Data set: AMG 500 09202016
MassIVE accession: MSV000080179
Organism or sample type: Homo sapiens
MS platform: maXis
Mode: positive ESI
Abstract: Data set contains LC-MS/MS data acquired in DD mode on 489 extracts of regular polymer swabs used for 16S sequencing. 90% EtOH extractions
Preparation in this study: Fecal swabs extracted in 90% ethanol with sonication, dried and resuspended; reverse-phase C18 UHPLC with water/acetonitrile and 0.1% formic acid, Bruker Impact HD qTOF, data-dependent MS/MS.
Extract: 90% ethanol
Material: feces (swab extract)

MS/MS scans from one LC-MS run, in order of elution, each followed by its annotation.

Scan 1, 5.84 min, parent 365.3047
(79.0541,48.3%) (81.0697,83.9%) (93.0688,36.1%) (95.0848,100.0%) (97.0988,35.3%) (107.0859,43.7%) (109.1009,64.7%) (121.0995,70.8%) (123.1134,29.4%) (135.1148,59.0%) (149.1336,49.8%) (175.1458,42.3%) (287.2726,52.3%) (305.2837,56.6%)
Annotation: Composition C23H41O3+; not identified further. Estimated probability 1.00.
Peak formulas, by exact mass: 305.2837: C21H37O+ (loss of C2H4O2); 287.2726: C21H35+ (loss of C2H6O3); 109.1009: C8H13+; 107.0859: C8H11+; 95.0848: C7H11+; 93.0688: C7H9+; 81.0697: C6H9+; 79.0541: C6H7+

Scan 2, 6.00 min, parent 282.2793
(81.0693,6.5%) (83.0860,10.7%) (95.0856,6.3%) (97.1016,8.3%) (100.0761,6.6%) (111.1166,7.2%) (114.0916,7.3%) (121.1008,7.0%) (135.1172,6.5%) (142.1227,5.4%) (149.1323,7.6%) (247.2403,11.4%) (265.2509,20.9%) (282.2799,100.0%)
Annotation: Likely formula C18H35NO ([M+H]+, ion C18H36NO+). Class: Fatty Acyls. Estimated probability 0.87.
Peak formulas, by exact mass: 282.2799: precursor; 265.2509: C18H33O+ (loss of NH3); 247.2403: C18H31+ (loss of H2O + NH3); 149.1323: C11H17+; 142.1227: C8H16NO+; 135.1172: C10H15+; 121.1008: C9H13+; 114.0916: C6H12NO+; 111.1166: C8H15+; 100.0761: C5H10NO+; 97.1016: C7H13+; 95.0856: C7H11+; 83.0860: C6H11+; 81.0693: C6H9+

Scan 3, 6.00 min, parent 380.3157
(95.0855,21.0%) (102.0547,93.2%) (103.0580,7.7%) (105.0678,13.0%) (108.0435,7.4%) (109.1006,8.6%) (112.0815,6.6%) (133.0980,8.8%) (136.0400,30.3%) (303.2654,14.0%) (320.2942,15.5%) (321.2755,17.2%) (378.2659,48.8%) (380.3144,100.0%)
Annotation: Composition C23H42NO3+; not identified further. Estimated probability 0.97.
Peak formulas, by exact mass: 380.3144: precursor; 320.2942: C21H38NO+ (loss of C2H4O2); 109.1006: C8H13+; 108.0435: C6H6NO+; 102.0547: C4H8NO2+; 95.0855: C7H11+

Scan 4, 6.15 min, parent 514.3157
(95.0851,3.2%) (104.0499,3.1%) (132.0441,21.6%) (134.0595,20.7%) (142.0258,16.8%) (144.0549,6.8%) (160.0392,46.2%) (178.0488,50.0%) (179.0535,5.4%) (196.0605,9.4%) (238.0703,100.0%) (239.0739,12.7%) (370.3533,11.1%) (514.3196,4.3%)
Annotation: Not annotated.

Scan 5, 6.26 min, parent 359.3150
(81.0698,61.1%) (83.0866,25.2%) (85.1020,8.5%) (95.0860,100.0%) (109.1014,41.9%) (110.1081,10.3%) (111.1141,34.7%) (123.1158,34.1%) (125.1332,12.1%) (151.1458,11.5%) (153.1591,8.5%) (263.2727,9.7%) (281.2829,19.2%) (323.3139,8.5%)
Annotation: Likely formula C21H42O4 ([M+H]+, ion C21H43O4+). Class: Fatty Acyls. Estimated probability 0.94.
Chance of each structure for C21H42O4 [M+H]+: CCCCCCCCCCCCCCCC(O)CC(O)COC(C)=O (in silico): 0.19; methyl 3,8-dihydroxyicosanoate, CCCCCCCCCCCCC(O)CCCCC(O)CC(=O)OC: 0.03; not listed: 0.78
Peak formulas, by exact mass: 281.2829: C19H37O+ (loss of C2H6O3); 263.2727: C19H35+ (loss of C2H8O4); 123.1158: C9H15+; 109.1014: C8H13+; 95.0860: C7H11+; 81.0698: C6H9+

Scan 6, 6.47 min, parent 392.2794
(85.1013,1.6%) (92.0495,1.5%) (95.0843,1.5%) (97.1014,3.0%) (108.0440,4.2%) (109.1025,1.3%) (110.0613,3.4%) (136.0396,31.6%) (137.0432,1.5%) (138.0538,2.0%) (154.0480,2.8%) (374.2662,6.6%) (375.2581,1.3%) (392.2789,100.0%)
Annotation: Composition C23H38NO4+; not identified further. Class: Benzene and substituted derivatives. Estimated probability 1.00.
Peak formulas, by exact mass: 392.2789: precursor; 374.2662: C23H36NO3+ (loss of H2O); 138.0538: C7H8NO2+; 136.0396: C7H6NO2+; 108.0440: C6H6NO+; 97.1014: C7H13+; 95.0843: C7H11+; 92.0495: C6H6N+; 85.1013: C6H13+

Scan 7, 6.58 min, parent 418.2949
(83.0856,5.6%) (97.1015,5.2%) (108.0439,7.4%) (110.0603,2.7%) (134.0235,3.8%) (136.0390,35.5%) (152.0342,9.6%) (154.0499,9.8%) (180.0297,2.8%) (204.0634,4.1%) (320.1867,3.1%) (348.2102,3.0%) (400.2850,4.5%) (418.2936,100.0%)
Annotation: Composition C25H40NO4+; not identified further. Class: Benzene and substituted derivatives. Estimated probability 1.00.
Peak formulas, by exact mass: 418.2936: precursor; 400.2850: C25H38NO3+ (loss of H2O); 180.0297: C8H6NO4+; 154.0499: C7H8NO3+; 152.0342: C7H6NO3+; 136.0390: C7H6NO2+; 134.0235: C7H4NO2+; 110.0603: C6H8NO+; 108.0439: C6H6NO+; 97.1015: C7H13+; 83.0856: C6H11+

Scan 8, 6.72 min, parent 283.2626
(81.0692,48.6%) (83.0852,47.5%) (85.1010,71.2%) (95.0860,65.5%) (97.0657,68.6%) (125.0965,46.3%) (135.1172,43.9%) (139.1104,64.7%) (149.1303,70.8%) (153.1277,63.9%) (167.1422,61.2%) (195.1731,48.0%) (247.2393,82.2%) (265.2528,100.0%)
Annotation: Composition C18H35O2+; not identified further. Estimated probability 1.00.
Peak formulas, by exact mass: 265.2528: C18H33O+ (loss of H2O); 195.1731: C13H23O+ (loss of C5H12O); 167.1422: C11H19O+; 153.1277: C10H17O+; 139.1104: C9H15O+; 135.1172: C10H15+; 125.0965: C8H13O+; 95.0860: C7H11+; 85.1010: C6H13+; 83.0852: C6H11+; 81.0692: C6H9+

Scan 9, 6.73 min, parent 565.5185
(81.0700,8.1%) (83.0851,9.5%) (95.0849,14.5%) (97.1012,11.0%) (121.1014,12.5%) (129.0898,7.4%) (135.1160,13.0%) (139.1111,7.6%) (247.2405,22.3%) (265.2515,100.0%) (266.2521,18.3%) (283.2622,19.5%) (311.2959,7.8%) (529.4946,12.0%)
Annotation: Composition C36H69O4+; not identified further. Class: Fatty Acyls. Estimated probability 1.00.
Peak formulas, by exact mass: 529.4946: C36H65O2+ (loss of 2 H2O); 283.2622: C18H35O2+; 265.2515: C18H33O+; 247.2405: C18H31+; 139.1111: C9H15O+; 135.1160: C10H15+; 129.0898: C7H13O2+; 121.1014: C9H13+; 97.1012: C7H13+; 95.0849: C7H11+; 83.0851: C6H11+; 81.0700: C6H9+

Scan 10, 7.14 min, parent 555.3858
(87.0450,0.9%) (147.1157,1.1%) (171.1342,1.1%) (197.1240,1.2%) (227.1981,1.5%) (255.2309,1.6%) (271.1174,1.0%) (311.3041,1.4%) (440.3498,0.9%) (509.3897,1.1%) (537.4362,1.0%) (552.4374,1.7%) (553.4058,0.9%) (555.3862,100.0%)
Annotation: Not annotated.

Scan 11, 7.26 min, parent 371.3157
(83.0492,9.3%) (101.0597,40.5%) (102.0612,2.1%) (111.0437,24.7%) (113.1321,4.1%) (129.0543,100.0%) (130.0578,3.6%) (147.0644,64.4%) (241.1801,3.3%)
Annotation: [M+H]+ of C22H42O4. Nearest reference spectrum Di(2-ethylhexyl) adipate, C(CCCC(=O)OCC(CC)CCCC)C(=O)OCC(CC)CCCC; the fit is partial, so an isomer is as likely. (Lipids and lipid-like molecules > Fatty Acyls).
Peak formulas, by exact mass: 241.1801: C14H25O3+; 147.0644: C6H11O4+; 129.0543: C6H9O3+; 111.0437: C6H7O2+; 101.0597: C5H9O2+

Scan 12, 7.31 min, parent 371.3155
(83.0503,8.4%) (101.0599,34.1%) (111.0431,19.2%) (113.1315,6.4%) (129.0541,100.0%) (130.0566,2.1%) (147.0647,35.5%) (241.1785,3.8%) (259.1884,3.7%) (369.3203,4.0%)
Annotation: Formula C22H42O4, ion [M+H]+. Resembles Di(2-ethylhexyl) adipate (C(CCC(=O)OCC(CC)CCCC)CC(=O)OCC(CC)CCCC) but not peak for peak; possibly an isomer. Compound class: Lipids and lipid-like molecules / Fatty Acyls.
Peak formulas, by exact mass: 259.1884: C14H27O4+; 241.1785: C14H25O3+; 147.0647: C6H11O4+; 129.0541: C6H9O3+; 111.0431: C6H7O2+; 101.0599: C5H9O2+

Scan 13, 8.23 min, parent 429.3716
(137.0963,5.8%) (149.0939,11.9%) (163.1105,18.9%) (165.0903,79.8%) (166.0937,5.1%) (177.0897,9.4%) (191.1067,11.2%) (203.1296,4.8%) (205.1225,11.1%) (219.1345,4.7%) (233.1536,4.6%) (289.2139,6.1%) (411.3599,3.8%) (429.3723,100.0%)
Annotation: Composition C29H49O2+; not identified further. Class: Prenol lipids. Estimated probability 0.96.
Peak formulas, by exact mass: 429.3723: precursor; 411.3599: C29H47O+ (loss of H2O); 289.2139: C19H29O2+; 233.1536: C15H21O2+; 205.1225: C13H17O2+; 191.1067: C12H15O2+; 177.0897: C11H13O2+; 165.0903: C10H13O2+; 163.1105: C11H15O+; 137.0963: C9H13O+

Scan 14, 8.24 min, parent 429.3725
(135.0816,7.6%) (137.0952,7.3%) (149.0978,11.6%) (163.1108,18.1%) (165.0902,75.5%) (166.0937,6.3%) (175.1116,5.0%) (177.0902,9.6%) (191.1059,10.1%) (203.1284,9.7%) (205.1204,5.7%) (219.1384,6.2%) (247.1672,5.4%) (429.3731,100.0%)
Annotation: Composition C29H49O2+; not identified further. Class: Prenol lipids. Estimated probability 0.96.
Peak formulas, by exact mass: 429.3731: precursor; 247.1672: C16H23O2+; 219.1384: C14H19O2+; 191.1059: C12H15O2+; 177.0902: C11H13O2+; 175.1116: C12H15O+; 165.0902: C10H13O2+; 163.1108: C11H15O+; 137.0952: C9H13O+

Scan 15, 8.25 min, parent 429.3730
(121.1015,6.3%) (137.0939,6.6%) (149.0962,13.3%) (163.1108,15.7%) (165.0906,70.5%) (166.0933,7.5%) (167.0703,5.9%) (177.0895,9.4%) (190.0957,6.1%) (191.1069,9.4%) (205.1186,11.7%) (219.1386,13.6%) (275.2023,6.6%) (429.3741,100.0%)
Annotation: Composition C29H49O2+; not identified further. Class: Prenol lipids. Estimated probability 0.98.
Chance of each structure for C29H48O2 [M+H]+: Cc1c(C)c2c(c(C)c1O)CCC(C)(C=CCC(C)CCCC(C)CCCC(C)C)O2: 0.26; not listed: 0.74
Peak formulas, by exact mass: 429.3741: precursor; 219.1386: C14H19O2+; 191.1069: C12H15O2+; 177.0895: C11H13O2+; 165.0906: C10H13O2+; 163.1108: C11H15O+; 149.0962: C10H13O+; 121.1015: C9H13+

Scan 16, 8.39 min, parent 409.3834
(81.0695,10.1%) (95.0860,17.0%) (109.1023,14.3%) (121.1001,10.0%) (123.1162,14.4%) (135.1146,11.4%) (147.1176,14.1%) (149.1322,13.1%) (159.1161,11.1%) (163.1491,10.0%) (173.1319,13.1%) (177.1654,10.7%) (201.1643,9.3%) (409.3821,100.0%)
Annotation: Composition C30H49+; not identified further. Estimated probability 1.00.
Peak formulas, by exact mass: 409.3821: precursor; 201.1643: C15H21+; 173.1319: C13H17+; 159.1161: C12H15+; 149.1322: C11H17+; 123.1162: C9H15+; 121.1001: C9H13+; 95.0860: C7H11+; 81.0695: C6H9+

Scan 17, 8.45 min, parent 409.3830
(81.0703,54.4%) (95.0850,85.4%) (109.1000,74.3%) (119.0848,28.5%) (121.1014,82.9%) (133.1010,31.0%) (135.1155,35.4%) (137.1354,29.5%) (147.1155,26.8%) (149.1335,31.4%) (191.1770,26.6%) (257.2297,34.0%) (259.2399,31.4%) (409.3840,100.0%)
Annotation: Composition C30H49+; not identified further. Estimated probability 1.00.
Peak formulas, by exact mass: 409.3840: precursor; 259.2399: C19H31+; 147.1155: C11H15+; 135.1155: C10H15+; 133.1010: C10H13+; 121.1014: C9H13+; 119.0848: C9H11+; 109.1000: C8H13+; 95.0850: C7H11+; 81.0703: C6H9+

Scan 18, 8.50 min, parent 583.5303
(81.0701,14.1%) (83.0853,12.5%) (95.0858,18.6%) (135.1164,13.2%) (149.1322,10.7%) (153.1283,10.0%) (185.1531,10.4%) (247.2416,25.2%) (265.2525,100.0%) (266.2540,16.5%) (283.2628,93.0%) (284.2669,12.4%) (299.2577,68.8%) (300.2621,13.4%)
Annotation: Likely formula C36H70O5 ([M+H]+, ion C36H71O5+). Class: Fatty Acyls. Estimated probability 0.95.
Chance of each structure for C36H70O5 [M+H]+: 12-(12-hydroxyoctadecanoyloxy)octadecanoic acid, CCCCCCC(O)CCCCCCCCCCC(=O)OC(CCCCCC)CCCCCCCCCCC(=O)O: 0.13; 12-(7-hydroxyoctadecanoyloxy)octadecanoic acid, CCCCCCCCCCCC(O)CCCCCC(=O)OC(CCCCCC)CCCCCCCCCCC(=O)O: 0.06; not listed: 0.81
Peak formulas, by exact mass: 299.2577: C18H35O3+; 283.2628: C18H35O2+; 265.2525: C18H33O+; 247.2416: C18H31+; 185.1531: C11H21O2+; 149.1322: C11H17+; 135.1164: C10H15+; 95.0858: C7H11+; 83.0853: C6H11+; 81.0701: C6H9+

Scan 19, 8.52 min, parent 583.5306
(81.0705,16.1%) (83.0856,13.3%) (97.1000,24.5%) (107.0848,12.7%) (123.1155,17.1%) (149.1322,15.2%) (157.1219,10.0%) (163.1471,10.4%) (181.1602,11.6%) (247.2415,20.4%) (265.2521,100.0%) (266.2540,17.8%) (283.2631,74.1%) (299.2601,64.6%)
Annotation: Likely formula C36H70O5 ([M+H]+, ion C36H71O5+). Class: Fatty Acyls. Estimated probability 0.93.
Chance of each structure for C36H70O5 [M+H]+: 12-(12-hydroxyoctadecanoyloxy)octadecanoic acid, CCCCCCC(O)CCCCCCCCCCC(=O)OC(CCCCCC)CCCCCCCCCCC(=O)O: 0.13; 12-(7-hydroxyoctadecanoyloxy)octadecanoic acid, CCCCCCCCCCCC(O)CCCCCC(=O)OC(CCCCCC)CCCCCCCCCCC(=O)O: 0.06; not listed: 0.81
Peak formulas, by exact mass: 283.2631: C18H35O2+; 265.2521: C18H33O+; 247.2415: C18H31+; 163.1471: C12H19+; 157.1219: C9H17O2+; 149.1322: C11H17+; 123.1155: C9H15+; 107.0848: C8H11+; 97.1000: C7H13+; 83.0856: C6H11+; 81.0705: C6H9+

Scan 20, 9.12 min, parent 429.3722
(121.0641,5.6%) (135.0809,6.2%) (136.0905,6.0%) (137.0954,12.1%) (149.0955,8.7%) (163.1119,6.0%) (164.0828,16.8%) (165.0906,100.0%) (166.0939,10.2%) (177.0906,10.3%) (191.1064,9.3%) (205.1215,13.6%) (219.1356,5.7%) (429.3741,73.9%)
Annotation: Composition C29H49O2+; not identified further. Class: Prenol lipids. Estimated probability 0.96.
Peak formulas, by exact mass: 429.3741: precursor; 205.1215: C13H17O2+; 191.1064: C12H15O2+; 177.0906: C11H13O2+; 165.0906: C10H13O2+; 164.0828: C10H12O2+•; 163.1119: C11H15O+; 149.0955: C10H13O+; 137.0954: C9H13O+; 135.0809: C9H11O+; 121.0641: C8H9O+

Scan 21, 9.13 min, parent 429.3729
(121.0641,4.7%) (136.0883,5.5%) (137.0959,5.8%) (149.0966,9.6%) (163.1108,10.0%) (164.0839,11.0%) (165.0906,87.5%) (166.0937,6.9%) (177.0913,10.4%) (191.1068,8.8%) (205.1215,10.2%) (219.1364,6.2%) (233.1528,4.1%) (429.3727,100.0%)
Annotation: Composition C29H49O2+; not identified further. Class: Prenol lipids. Estimated probability 0.96.
Peak formulas, by exact mass: 429.3727: precursor; 233.1528: C15H21O2+; 219.1364: C14H19O2+; 205.1215: C13H17O2+; 191.1068: C12H15O2+; 177.0913: C11H13O2+; 165.0906: C10H13O2+; 163.1108: C11H15O+; 149.0966: C10H13O+; 137.0959: C9H13O+; 121.0641: C8H9O+

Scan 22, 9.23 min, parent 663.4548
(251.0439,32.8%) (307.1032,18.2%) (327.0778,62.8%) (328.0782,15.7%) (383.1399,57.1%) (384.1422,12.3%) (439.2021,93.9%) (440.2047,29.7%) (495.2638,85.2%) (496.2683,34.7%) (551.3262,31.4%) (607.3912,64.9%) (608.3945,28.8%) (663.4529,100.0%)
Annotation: Tentative: Tris(2,4-di-tert-butylphenyl)phosphate (C42H63O4P, [M+H]+), CC(C)(C)c1ccc(OP(=O)(Oc2ccc(C(C)(C)C)cc2C(C)(C)C)Oc2ccc(C(C)(C)C)cc2C(C)(C)C)c(C(C)(C)C)c1, or a close isomer. Belongs to Organic phosphoric acids and derivatives.
Peak formulas, by exact mass: 663.4529: precursor; 607.3912: C38H56O4P+ (loss of C4H8); 551.3262: C34H48O4P+; 495.2638: C30H40O4P+; 439.2021: C26H32O4P+; 383.1399: C22H24O4P+

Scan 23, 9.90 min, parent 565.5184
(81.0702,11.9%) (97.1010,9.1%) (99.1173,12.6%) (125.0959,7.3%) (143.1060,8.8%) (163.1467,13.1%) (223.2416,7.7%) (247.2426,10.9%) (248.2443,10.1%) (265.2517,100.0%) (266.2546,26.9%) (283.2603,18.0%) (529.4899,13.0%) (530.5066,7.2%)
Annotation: Composition C36H69O4+; not identified further. Class: Fatty Acyls. Estimated probability 0.99.
Peak formulas, by exact mass: 265.2517: C18H33O+; 247.2426: C18H31+; 223.2416: C16H31+; 163.1467: C12H19+; 143.1060: C8H15O2+; 125.0959: C8H13O+; 99.1173: C7H15+; 97.1010: C7H13+; 81.0702: C6H9+

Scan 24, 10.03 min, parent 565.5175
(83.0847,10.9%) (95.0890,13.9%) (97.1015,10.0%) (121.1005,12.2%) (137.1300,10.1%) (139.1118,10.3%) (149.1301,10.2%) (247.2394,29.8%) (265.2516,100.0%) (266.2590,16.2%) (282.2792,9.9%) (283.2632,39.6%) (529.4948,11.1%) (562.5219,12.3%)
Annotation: Composition C36H69O4+; not identified further. Class: Fatty Acyls. Estimated probability 1.00.
Peak formulas, by exact mass: 529.4948: C36H65O2+ (loss of 2 H2O); 283.2632: C18H35O2+; 265.2516: C18H33O+; 139.1118: C9H15O+; 121.1005: C9H13+; 97.1015: C7H13+; 83.0847: C6H11+
